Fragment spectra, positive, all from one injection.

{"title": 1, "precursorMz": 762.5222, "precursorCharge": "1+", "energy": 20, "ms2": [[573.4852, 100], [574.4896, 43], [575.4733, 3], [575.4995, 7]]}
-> Level 3: PG 34:3 | C40H73O10P | [M+NH4]+. RT 223 s.
Peaks:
  573.4852 C37H65O4+
  575.4995 C37H67O4+

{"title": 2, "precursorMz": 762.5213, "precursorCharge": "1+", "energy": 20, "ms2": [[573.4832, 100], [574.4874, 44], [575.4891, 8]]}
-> Likely formula C40H73O10P ([M+NH4]+, ion C40H77NO10P+). Estimated probability 0.98. RT 221 s.

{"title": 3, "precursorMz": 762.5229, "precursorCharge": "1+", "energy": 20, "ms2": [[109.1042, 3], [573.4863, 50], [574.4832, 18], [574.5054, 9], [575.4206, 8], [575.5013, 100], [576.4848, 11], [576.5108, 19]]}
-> Lipid: PG 34:3 (C40H73O10P, [M+NH4]+). RT 226 s.
Peaks:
  573.4863 C37H65O4+
  574.4832 C36H64NO4+
  574.5054 C33H68NO6+
  575.5013 C37H67O4+
  576.4848 C32H66NO7+
  576.5108 C33H71NO4P+

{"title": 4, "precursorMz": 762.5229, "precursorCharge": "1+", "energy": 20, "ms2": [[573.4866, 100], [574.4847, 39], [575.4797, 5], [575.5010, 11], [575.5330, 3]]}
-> Composition C40H77NO10P+; not identified further. Estimated probability 0.98. RT 225 s.
Peaks:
  573.4866 C37H65O4+
  574.4847 C36H64NO4+
  575.4797 C33H68O5P+
  575.5010 C37H67O4+

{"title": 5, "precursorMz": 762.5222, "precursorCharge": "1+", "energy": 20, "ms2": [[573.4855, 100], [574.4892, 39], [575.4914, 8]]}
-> [M+NH4]+ of PG 34:3, C40H73O10P (rule-based lipid annotation). RT 223 s.
Peaks:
  573.4855 C37H65O4+

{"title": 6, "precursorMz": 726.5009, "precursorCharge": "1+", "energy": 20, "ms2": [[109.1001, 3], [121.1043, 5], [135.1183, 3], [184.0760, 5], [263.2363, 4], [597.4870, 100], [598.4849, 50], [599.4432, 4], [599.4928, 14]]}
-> Composition C40H73NO8P+; not identified further. Estimated probability 0.98. RT 221 s.
Peaks:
  184.0760 C12H10NO+

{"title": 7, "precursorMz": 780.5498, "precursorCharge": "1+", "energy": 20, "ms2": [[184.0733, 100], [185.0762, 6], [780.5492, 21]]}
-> Likely formula C44H78NO8P ([M+H]+, ion C44H79NO8P+). Class: Glycerophospholipids. Estimated probability 1.00. RT 227 s.
Peaks:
  184.0733 C5H15NO4P+
  780.5492 precursor

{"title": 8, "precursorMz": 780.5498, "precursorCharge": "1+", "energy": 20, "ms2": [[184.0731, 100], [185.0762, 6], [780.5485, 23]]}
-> Likely formula C44H78NO8P ([M+H]+, ion C44H79NO8P+). Class: Glycerophospholipids. Estimated probability 0.99. RT 228 s.
Peaks:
  184.0731 C5H15NO4P+
  780.5485 precursor

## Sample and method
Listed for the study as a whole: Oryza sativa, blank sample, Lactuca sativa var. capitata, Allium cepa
Mass spectrometer: Waters Xevo G2 Q-Tof
Run details: tissue: leaf, stem; growth med: soil (promix and vermiculite); cultivar: Ooura futogobou
Dataset: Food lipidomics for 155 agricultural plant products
